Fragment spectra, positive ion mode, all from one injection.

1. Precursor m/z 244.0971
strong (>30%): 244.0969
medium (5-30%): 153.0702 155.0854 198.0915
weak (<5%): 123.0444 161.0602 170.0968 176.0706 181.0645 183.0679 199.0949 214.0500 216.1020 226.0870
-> C14H14NO3+; most likely C14H13NO3 as [M+H]+. No structure assigned. Energy setting: 27.5.
Fragment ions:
  244.0969 C14H14NO3+ (precursor)
  226.0870 C14H12NO2+ loss of H2O
  216.1020 C13H14NO2+ loss of CO
  214.0500 C12H8NO3+ loss of C2H6
  198.0915 C13H12NO+ loss of CH2O2
  183.0679 C12H9NO+•
  181.0645 C13H9O+ loss of CH5NO2
  176.0706 C10H10NO2+ loss of C4H4O
  170.0968 C12H12N+ loss of C2H2O3
  161.0602 C10H9O2+ loss of C4H5NO
  155.0854 C12H11+ loss of C2H3NO3
  153.0702 C12H9+ loss of C2H5NO3
  123.0444 C7H7O2+

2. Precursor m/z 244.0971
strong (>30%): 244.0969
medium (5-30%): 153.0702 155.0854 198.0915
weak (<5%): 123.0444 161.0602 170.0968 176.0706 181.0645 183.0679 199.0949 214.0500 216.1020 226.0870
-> C14H14NO3+; most likely C14H13NO3 as [M+H]+. No structure assigned. Energy setting: 27.5.
Fragment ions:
  244.0969 C14H14NO3+ (precursor)
  226.0870 C14H12NO2+ loss of H2O
  216.1020 C13H14NO2+ loss of CO
  214.0500 C12H8NO3+ loss of C2H6
  198.0915 C13H12NO+ loss of CH2O2
  183.0679 C12H9NO+•
  181.0645 C13H9O+ loss of CH5NO2
  176.0706 C10H10NO2+ loss of C4H4O
  170.0968 C12H12N+ loss of C2H2O3
  161.0602 C10H9O2+ loss of C4H5NO
  155.0854 C12H11+ loss of C2H3NO3
  153.0702 C12H9+ loss of C2H5NO3
  123.0444 C7H7O2+

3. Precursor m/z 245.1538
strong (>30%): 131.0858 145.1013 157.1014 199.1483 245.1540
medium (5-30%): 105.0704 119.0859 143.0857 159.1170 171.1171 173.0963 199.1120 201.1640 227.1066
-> The ion is C16H21O2+. Energy setting: 27.5.
Fragment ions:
  245.1540 C16H21O2+ (precursor)
  201.1640 C15H21+ loss of CO2
  199.1483 C15H19+ loss of CH2O2
  199.1120 C14H15O+ loss of C2H6O
  173.0963 C12H13O+ loss of C4H8O
  171.1171 C13H15+ loss of C3H6O2
  159.1170 C12H15+ loss of C4H6O2
  157.1014 C12H13+ loss of C4H8O2
  145.1013 C11H13+
  143.0857 C11H11+
  131.0858 C10H11+
  119.0859 C9H11+
  105.0704 C8H9+
Candidates, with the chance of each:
  Fenestrel, CCC1C(c2ccccc2)=CCC(C(=O)O)C1C as [M+H]+, p=0.35
  C=C1C(O)CCC2(C)CC3OC(=O)C4(CC4)C3CC12 as [M+H-H2O]+, p=0.03
  something else, p=0.62

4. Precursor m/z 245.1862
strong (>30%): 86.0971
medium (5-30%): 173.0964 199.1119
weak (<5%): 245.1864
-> C12H25N2O3+; most likely C12H24N2O3 as [M+H]+. No structure assigned. Energy setting: 27.5.
Fragment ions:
  245.1864 C12H25N2O3+ (precursor)
  86.0971 C5H12N+

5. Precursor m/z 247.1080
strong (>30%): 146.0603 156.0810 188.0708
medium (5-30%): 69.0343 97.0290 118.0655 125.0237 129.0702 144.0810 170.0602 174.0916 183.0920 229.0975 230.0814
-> C13H15N2O3+; most likely C13H14N2O3 as [M+H]+. No structure assigned. Energy setting: 27.5.
Fragment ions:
  230.0814 C13H12NO3+ loss of NH3
  229.0975 C13H13N2O2+ loss of H2O
  188.0708 C11H10NO2+ loss of C2H5NO
  183.0920 C12H11N2+ loss of CH2O2 + H2O
  174.0916 C11H12NO+ loss of C2H3NO2
  170.0602 C11H8NO+ loss of C2H7NO2
  156.0810 C11H10N+ loss of C2H5NO3
  146.0603 C9H8NO+
  144.0810 C10H10N+
  129.0702 C10H9+
  125.0237 C6H5O3+
  118.0655 C8H8N+
  97.0290 C5H5O2+
  69.0343 C4H5O+
Candidates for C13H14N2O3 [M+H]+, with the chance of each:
  O=C(O)C1Cc2c([nH]c3ccccc23)C(CO)N1, p=0.07
  N-Acetyltryptophan, CC(=O)NC(Cc1c[nH]c2ccccc12)C(=O)O, p=0.03
  something else, p=0.90

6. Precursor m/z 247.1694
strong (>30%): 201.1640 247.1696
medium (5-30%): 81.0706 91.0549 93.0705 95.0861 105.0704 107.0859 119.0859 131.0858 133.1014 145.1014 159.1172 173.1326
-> C16H23O2+; most likely C16H22O2 as [M+H]+. No structure assigned. Energy setting: 27.5.
Fragment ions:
  247.1696 C16H23O2+ (precursor)
  201.1640 C15H21+ loss of CH2O2
  173.1326 C13H17+ loss of C3H6O2
  159.1172 C12H15+ loss of C4H8O2
  145.1014 C11H13+
  133.1014 C10H13+
  131.0858 C10H11+
  119.0859 C9H11+
  107.0859 C8H11+
  105.0704 C8H9+
  95.0861 C7H11+
  93.0705 C7H9+
  91.0549 C7H7+
  81.0706 C6H9+

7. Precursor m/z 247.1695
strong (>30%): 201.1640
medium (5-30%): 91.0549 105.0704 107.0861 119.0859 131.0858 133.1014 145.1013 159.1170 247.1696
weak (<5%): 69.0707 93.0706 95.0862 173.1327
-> C16H23O2+; most likely C16H22O2 as [M+H]+. No structure assigned. Energy setting: 27.5.
Fragment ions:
  247.1696 C16H23O2+ (precursor)
  201.1640 C15H21+ loss of CH2O2
  173.1327 C13H17+ loss of C3H6O2
  159.1170 C12H15+ loss of C4H8O2
  145.1013 C11H13+
  133.1014 C10H13+
  131.0858 C10H11+
  119.0859 C9H11+
  107.0861 C8H11+
  105.0704 C8H9+
  95.0862 C7H11+
  93.0706 C7H9+
  91.0549 C7H7+
  69.0707 C5H9+

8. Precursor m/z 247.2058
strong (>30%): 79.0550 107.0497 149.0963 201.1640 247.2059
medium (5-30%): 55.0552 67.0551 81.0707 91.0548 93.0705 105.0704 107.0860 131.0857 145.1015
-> The ion is C17H27O+. Energy setting: 27.5.
Fragment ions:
  247.2059 C17H27O+ (precursor)
  201.1640 C15H21+ loss of C2H6O
  149.0963 C10H13O+ loss of C7H14
  145.1015 C11H13+
  131.0857 C10H11+
  107.0860 C8H11+
  107.0497 C7H7O+
  105.0704 C8H9+
  93.0705 C7H9+
  91.0548 C7H7+
  81.0707 C6H9+
  79.0550 C6H7+
  67.0551 C5H7+
  55.0552 C4H7+

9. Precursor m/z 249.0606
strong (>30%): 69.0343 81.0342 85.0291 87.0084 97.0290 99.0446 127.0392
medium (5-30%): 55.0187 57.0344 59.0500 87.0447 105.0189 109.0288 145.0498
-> The ion is C9H13O8+. Energy setting: 27.5.
Fragment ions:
  145.0498 C6H9O4+
  127.0392 C6H7O3+
  109.0288 C6H5O2+
  105.0189 C3H5O4+
  99.0446 C5H7O2+
  97.0290 C5H5O2+
  87.0447 C4H7O2+
  87.0084 C3H3O3+
  85.0291 C4H5O2+
  81.0342 C5H5O+
  69.0343 C4H5O+
  59.0500 C3H7O+
  57.0344 C3H5O+
  55.0187 C3H3O+
Candidates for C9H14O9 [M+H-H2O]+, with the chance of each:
  O=C(O)CC(=O)OCC1OC(O)C(O)C(O)C1O, p=0.27
  something else, p=0.73

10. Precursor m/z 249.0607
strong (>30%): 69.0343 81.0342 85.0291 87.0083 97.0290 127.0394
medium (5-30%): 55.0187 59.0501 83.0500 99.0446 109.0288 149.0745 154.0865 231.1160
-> The ion is C9H13O8+. Energy setting: 27.5.
Fragment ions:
  127.0394 C6H7O3+
  109.0288 C6H5O2+
  99.0446 C5H7O2+
  97.0290 C5H5O2+
  87.0083 C3H3O3+
  85.0291 C4H5O2+
  83.0500 C5H7O+
  81.0342 C5H5O+
  69.0343 C4H5O+
  59.0501 C3H7O+
  55.0187 C3H3O+
Candidates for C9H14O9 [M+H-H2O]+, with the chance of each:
  O=C(O)CC(=O)OCC1OC(O)C(O)C(O)C1O, p=0.27
  something else, p=0.73

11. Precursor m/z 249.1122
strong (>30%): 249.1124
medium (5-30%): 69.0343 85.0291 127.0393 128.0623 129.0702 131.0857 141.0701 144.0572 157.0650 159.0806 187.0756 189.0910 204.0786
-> The ion is C14H17O4+. Energy setting: 27.5.
Fragment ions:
  249.1124 C14H17O4+ (precursor)
  204.0786 C12H12O3+•
  189.0910 C12H13O2+ loss of C2H4O2
  187.0756 C12H11O2+ loss of C2H6O2
  159.0806 C11H11O+ loss of C3H6O3
  157.0650 C11H9O+ loss of C3H8O3
  144.0572 C10H8O+•
  141.0701 C11H9+
  131.0857 C10H11+
  129.0702 C10H9+
  128.0623 C10H8+•
  127.0393 C6H7O3+
  85.0291 C4H5O2+
  69.0343 C4H5O+

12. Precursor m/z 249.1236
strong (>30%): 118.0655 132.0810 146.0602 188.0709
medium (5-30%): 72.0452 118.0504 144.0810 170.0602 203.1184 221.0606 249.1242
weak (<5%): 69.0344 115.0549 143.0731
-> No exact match. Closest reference: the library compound, CC(O)CNC(Cc1c[nH]c2ccccc12)C(=O)O ([M+H]+ 263.1390), shifted by -14.0157 (-CH2). So [M+H]+ of C13H16N2O3. Likely change: one CH2 fewer (demethylated form or lower homolog). Treat the relationship as a lead only. Energy setting: 27.5.
Fragment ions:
  249.1242 C13H17N2O3+ (precursor)
  203.1184 C12H15N2O+ loss of CH2O2
  188.0709 C11H10NO2+ loss of C2H7NO
  170.0602 C11H8NO+ loss of C2H9NO2
  146.0602 C9H8NO+
  144.0810 C10H10N+
  132.0810 C9H10N+
  118.0655 C8H8N+
  118.0504 C4H8NO3+
  72.0452 C3H6NO+

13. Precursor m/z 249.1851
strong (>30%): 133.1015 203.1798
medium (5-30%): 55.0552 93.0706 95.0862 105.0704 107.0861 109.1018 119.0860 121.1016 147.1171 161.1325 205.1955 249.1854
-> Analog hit: b-Caryophyllene oxide | C=C1CCC2OC2(C)CCC2C1CC2(C)C | [M+H]+ | delta +27.9949 | +CO. Ion C16H25O2+, neutral C16H24O2. The formula is firmer than the structure. Energy setting: 27.5.
Fragment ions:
  249.1854 C16H25O2+ (precursor)
  203.1798 C15H23+ loss of CH2O2
  161.1325 C12H17+ loss of C4H8O2
  147.1171 C11H15+
  133.1015 C10H13+
  121.1016 C9H13+
  119.0860 C9H11+
  109.1018 C8H13+
  107.0861 C8H11+
  105.0704 C8H9+
  95.0862 C7H11+
  93.0706 C7H9+

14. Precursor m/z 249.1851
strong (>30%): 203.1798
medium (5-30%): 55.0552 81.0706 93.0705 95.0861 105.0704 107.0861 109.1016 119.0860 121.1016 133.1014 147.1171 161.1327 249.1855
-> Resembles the [M+H]+ spectrum of b-Caryophyllene oxide (C=C1CCC2OC2(C)CCC2C1CC2(C)C, m/z 221.1900); the precursor differs by +CO. Ion C16H25O2+, neutral C16H24O2. The formula is firmer than the structure. Energy setting: 27.5.
Fragment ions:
  249.1855 C16H25O2+ (precursor)
  203.1798 C15H23+ loss of CH2O2
  161.1327 C12H17+ loss of C4H8O2
  147.1171 C11H15+
  133.1014 C10H13+
  121.1016 C9H13+
  119.0860 C9H11+
  109.1016 C8H13+
  107.0861 C8H11+
  105.0704 C8H9+
  95.0861 C7H11+
  93.0705 C7H9+
  81.0706 C6H9+

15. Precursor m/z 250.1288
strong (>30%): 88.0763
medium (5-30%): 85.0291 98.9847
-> C10H20NO6+; most likely C10H19NO6 as [M+H]+. No structure assigned. Energy setting: 27.5.
Fragment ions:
  88.0763 C4H10NO+
  85.0291 C4H5O2+
Candidates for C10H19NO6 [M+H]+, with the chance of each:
  2-(hydroxymethyl)-6-morpholin-4-yloxane-3,4,5-triol, OCC1OC(N2CCOCC2)C(O)C(O)C1O, p=0.09
  N-[3,4,5-trihydroxy-6-(hydroxymethyl)oxan-2-yl]butanamide, CCCC(=O)NC1OC(CO)C(O)C(O)C1O, p=0.03
  something else, p=0.88

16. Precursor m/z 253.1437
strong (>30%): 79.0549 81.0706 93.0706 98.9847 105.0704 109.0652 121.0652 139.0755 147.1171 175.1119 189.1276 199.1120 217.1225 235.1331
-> The ion is C14H21O4+. Energy setting: 27.5.
Fragment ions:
  235.1331 C14H19O3+ loss of H2O
  217.1225 C14H17O2+ loss of 2 H2O
  199.1120 C14H15O+ loss of 3 H2O
  189.1276 C13H17O+ loss of CH2O2 + H2O
  175.1119 C12H15O+ loss of C2H6O3
  147.1171 C11H15+
  139.0755 C8H11O2+
  121.0652 C8H9O+
  109.0652 C7H9O+
  105.0704 C8H9+
  93.0706 C7H9+
  81.0706 C6H9+
  79.0549 C6H7+

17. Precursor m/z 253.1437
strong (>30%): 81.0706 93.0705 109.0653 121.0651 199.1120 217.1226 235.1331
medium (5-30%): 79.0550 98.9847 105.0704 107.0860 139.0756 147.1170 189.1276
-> The ion is C14H21O4+. Energy setting: 27.5.
Fragment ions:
  235.1331 C14H19O3+ loss of H2O
  217.1226 C14H17O2+ loss of 2 H2O
  199.1120 C14H15O+ loss of 3 H2O
  189.1276 C13H17O+ loss of CH2O2 + H2O
  147.1170 C11H15+
  139.0756 C8H11O2+
  121.0651 C8H9O+
  109.0653 C7H9O+
  107.0860 C8H11+
  105.0704 C8H9+
  93.0705 C7H9+
  81.0706 C6H9+
  79.0550 C6H7+

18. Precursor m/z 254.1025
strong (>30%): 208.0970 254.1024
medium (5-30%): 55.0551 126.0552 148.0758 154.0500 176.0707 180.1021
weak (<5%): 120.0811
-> C12H16NO5+; most likely C12H15NO5 as [M+H]+. No structure assigned. Likely class: Carboxylic acids and derivatives. Energy setting: 27.5.
Fragment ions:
  254.1024 C12H16NO5+ (precursor)
  208.0970 C11H14NO3+ loss of CH2O2
  180.1021 C10H14NO2+ loss of C2H2O3
  176.0707 C10H10NO2+ loss of C2H6O3
  154.0500 C7H8NO3+
  148.0758 C9H10NO+
  126.0552 C6H8NO2+
  120.0811 C8H10N+
  55.0551 C4H7+

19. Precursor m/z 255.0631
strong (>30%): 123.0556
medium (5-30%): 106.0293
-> No confident match or formula. Energy setting: 27.5.

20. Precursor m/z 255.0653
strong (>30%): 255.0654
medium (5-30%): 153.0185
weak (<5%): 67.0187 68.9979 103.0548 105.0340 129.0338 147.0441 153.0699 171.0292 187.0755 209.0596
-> C15H10O4, seen as [M+H]+. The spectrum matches Chrysin, O=c1cc(-c2ccccc2)oc2cc(O)cc(O)c12 (MSI level 2). Energy setting: 27.5.
Fragment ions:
  255.0654 C15H11O4+ (precursor)
  209.0596 C14H9O2+ loss of CH2O2
  153.0185 C7H5O4+
  147.0441 C9H7O2+
  129.0338 C9H5O+
  105.0340 C7H5O+
  103.0548 C8H7+
  68.9979 C3HO2+
  67.0187 C4H3O+

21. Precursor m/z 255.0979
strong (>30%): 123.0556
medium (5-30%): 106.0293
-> C11H15N2O5, seen as [M]+. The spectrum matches Nicotinamide riboside, NC(=O)c1ccc[n+](C2OC(CO)C(O)C2O)c1 (MSI level 2). Class: Organic oxygen compounds > Organooxygen compounds. Energy setting: 27.5.
Fragment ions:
  123.0556 C6H7N2O+
  106.0293 C6H4NO+

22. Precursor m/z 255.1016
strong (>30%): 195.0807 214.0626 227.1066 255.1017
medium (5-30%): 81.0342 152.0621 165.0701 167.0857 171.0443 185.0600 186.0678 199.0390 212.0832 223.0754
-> The ion is C16H15O3+. Energy setting: 27.5.
Fragment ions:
  255.1017 C16H15O3+ (precursor)
  227.1066 C15H15O2+ loss of CO
  223.0754 C15H11O2+ loss of CH4O
  214.0626 C13H10O3+•
  212.0832 C14H12O2+•
  199.0390 C12H7O3+ loss of C4H8
  195.0807 C14H11O+ loss of C2H4O2
  186.0678 C12H10O2+•
  185.0600 C12H9O2+ loss of C4H6O
  171.0443 C11H7O2+ loss of C5H8O
  167.0857 C13H11+ loss of C3H4O3
  165.0701 C13H9+ loss of C3H6O3
  152.0621 C12H8+•
  81.0342 C5H5O+

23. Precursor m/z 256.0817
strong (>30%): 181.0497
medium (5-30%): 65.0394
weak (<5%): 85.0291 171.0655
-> The ion is C11H14NO6+. Likely class: Carboxylic acids and derivatives. Energy setting: 27.5.
Fragment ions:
  181.0497 C9H9O4+ loss of C2H5NO2
  171.0655 C8H11O4+ loss of C3H3NO2
  85.0291 C4H5O2+
  65.0394 C5H5+

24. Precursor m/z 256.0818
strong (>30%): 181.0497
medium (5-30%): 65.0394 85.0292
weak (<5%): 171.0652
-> The ion is C11H14NO6+. Likely class: Carboxylic acids and derivatives. Energy setting: 27.5.
Fragment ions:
  181.0497 C9H9O4+ loss of C2H5NO2
  171.0652 C8H11O4+ loss of C3H3NO2
  85.0292 C4H5O2+
  65.0394 C5H5+

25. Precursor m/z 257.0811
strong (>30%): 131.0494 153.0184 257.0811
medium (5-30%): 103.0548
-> [M+H]+ of Pinocembrin (C15H12O4); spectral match. O=C1CC(c2ccccc2)Oc2cc(O)cc(O)c21. Class: Flavonoids. Energy setting: 27.5.
Fragment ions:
  257.0811 C15H13O4+ (precursor)
  153.0184 C7H5O4+
  131.0494 C9H7O+
  103.0548 C8H7+

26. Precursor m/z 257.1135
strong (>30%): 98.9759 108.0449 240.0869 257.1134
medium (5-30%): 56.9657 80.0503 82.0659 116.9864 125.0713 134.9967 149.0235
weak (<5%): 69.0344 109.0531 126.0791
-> The ion is C11H17N2O5+. Energy setting: 27.5.
Fragment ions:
  257.1134 C11H17N2O5+ (precursor)
  240.0869 C11H14NO5+ loss of NH3
  149.0235 C8H5O3+
  125.0713 C6H9N2O+
  108.0449 C6H6NO+
  82.0659 C5H8N+
  80.0503 C5H6N+
  69.0344 C4H5O+
Candidates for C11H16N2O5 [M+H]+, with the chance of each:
  1-(beta-Ribofuranosyl)-1,4-dihydronicotinamide, NC(=O)C1=CN(C2OC(CO)C(O)C2O)C=CC1, p=0.52
  something else, p=0.48

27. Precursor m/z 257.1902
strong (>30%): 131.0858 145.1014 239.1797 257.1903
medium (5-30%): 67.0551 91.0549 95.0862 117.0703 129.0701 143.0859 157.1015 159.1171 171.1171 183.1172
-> The ion is C18H25O+. Energy setting: 27.5.
Fragment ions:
  257.1903 C18H25O+ (precursor)
  239.1797 C18H23+ loss of H2O
  183.1172 C14H15+ loss of C4H10O
  171.1171 C13H15+ loss of C5H10O
  159.1171 C12H15+ loss of C6H10O
  157.1015 C12H13+
  145.1014 C11H13+
  143.0859 C11H11+
  131.0858 C10H11+
  129.0701 C10H9+
  117.0703 C9H9+
  95.0862 C7H11+
  91.0549 C7H7+
  67.0551 C5H7+

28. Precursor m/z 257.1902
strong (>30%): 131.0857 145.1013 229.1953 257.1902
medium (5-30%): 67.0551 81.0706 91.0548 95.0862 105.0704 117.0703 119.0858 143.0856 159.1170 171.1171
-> The ion is C18H25O+. Energy setting: 27.5.
Fragment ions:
  257.1902 C18H25O+ (precursor)
  229.1953 C17H25+ loss of CO
  171.1171 C13H15+ loss of C5H10O
  159.1170 C12H15+ loss of C6H10O
  145.1013 C11H13+
  143.0856 C11H11+
  131.0857 C10H11+
  119.0858 C9H11+
  117.0703 C9H9+
  105.0704 C8H9+
  95.0862 C7H11+
  91.0548 C7H7+
  81.0706 C6H9+
  67.0551 C5H7+

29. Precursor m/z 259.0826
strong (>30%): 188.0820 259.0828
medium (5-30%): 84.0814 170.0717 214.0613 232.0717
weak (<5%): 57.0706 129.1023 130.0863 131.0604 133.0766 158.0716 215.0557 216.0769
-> C12H11N4O3+; most likely C12H10N4O3 as [M+H]+. No structure assigned. Likely class: Pteridines and derivatives. Energy setting: 27.5.
Fragment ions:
  259.0828 C12H11N4O3+ (precursor)
  232.0717 C11H10N3O3+ loss of HCN
  216.0769 C11H10N3O2+ loss of HNCO
  214.0613 C11H8N3O2+ loss of CH3NO
  188.0820 C10H10N3O+ loss of C2HNO2
  170.0717 C10H8N3+ loss of C2H3NO3
  158.0716 C9H8N3+
  133.0766 C8H9N2+
  131.0604 C8H7N2+
Candidates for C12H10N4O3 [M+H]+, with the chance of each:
  8-methoxy-7-methyl-1H-benzo[g]pteridine-2,4-dione, COc1cc2nc3[nH]c(=O)[nH]c(=O)c3nc2cc1C, p=0.09
  11-hydroxylumichrome, Cc1cc2nc3[nH]c(=O)[nH]c(=O)c3nc2cc1CO, p=0.07
  something else, p=0.84

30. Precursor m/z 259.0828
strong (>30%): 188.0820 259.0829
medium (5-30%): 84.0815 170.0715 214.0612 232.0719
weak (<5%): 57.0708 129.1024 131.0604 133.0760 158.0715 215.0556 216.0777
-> C12H11N4O3+; most likely C12H10N4O3 as [M+H]+. No structure assigned. Likely class: Pteridines and derivatives. Energy setting: 27.5.
Fragment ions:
  259.0829 C12H11N4O3+ (precursor)
  232.0719 C11H10N3O3+ loss of HCN
  216.0777 C11H10N3O2+ loss of HNCO
  214.0612 C11H8N3O2+ loss of CH3NO
  188.0820 C10H10N3O+ loss of C2HNO2
  170.0715 C10H8N3+ loss of C2H3NO3
  158.0715 C9H8N3+
  133.0760 C8H9N2+
  131.0604 C8H7N2+
Candidates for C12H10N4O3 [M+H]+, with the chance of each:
  11-hydroxylumichrome, Cc1cc2nc3[nH]c(=O)[nH]c(=O)c3nc2cc1CO, p=0.30
  8-(hydroxymethyl)-7-methyl-1H-benzo[g]pteridine-2,4-dione, Cc1cc2nc3c(=O)[nH]c(=O)nc-3[nH]c2cc1CO (in silico), p=0.06
  something else, p=0.64

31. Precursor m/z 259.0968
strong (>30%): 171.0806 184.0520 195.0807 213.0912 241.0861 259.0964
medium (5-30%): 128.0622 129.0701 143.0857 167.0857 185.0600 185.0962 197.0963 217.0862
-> The ion is C15H15O4+. Energy setting: 27.5.
Fragment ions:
  259.0964 C15H15O4+ (precursor)
  241.0861 C15H13O3+ loss of H2O
  217.0862 C13H13O3+ loss of C2H2O
  213.0912 C14H13O2+ loss of CH2O2
  197.0963 C14H13O+ loss of CH2O3
  195.0807 C14H11O+ loss of CH2O2 + H2O
  185.0962 C13H13O+ loss of C2H2O3
  185.0600 C12H9O2+ loss of C3H6O2
  184.0520 C12H8O2+•
  171.0806 C12H11O+ loss of C3H4O3
  167.0857 C13H11+ loss of C2H4O4
  143.0857 C11H11+
  129.0701 C10H9+
  128.0622 C10H8+•

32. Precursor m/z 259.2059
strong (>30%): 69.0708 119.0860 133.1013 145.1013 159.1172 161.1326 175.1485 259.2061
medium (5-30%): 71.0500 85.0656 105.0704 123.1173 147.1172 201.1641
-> The ion is C18H27O+. Energy setting: 27.5.
Fragment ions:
  259.2061 C18H27O+ (precursor)
  201.1641 C15H21+ loss of C3H6O
  175.1485 C13H19+ loss of C5H8O
  161.1326 C12H17+ loss of C6H10O
  159.1172 C12H15+
  147.1172 C11H15+
  145.1013 C11H13+
  133.1013 C10H13+
  123.1173 C9H15+
  119.0860 C9H11+
  105.0704 C8H9+
  85.0656 C5H9O+
  71.0500 C4H7O+
  69.0708 C5H9+

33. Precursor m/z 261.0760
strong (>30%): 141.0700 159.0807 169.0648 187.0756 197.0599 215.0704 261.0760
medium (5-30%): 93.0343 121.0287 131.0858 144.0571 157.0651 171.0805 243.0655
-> The ion is C14H13O5+. Energy setting: 27.5.
Fragment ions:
  261.0760 C14H13O5+ (precursor)
  243.0655 C14H11O4+ loss of H2O
  215.0704 C13H11O3+ loss of CH2O2
  197.0599 C13H9O2+ loss of CH2O2 + H2O
  187.0756 C12H11O2+ loss of C2H2O3
  171.0805 C12H11O+ loss of C2H2O4
  169.0648 C12H9O+ loss of C2H4O4
  159.0807 C11H11O+
  157.0651 C11H9O+
  144.0571 C10H8O+•
  141.0700 C11H9+
  131.0858 C10H11+
  121.0287 C7H5O2+
  93.0343 C6H5O+

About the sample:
Species named by the depositors: Perilla frutescens
MS platform: Q Exactive
Title: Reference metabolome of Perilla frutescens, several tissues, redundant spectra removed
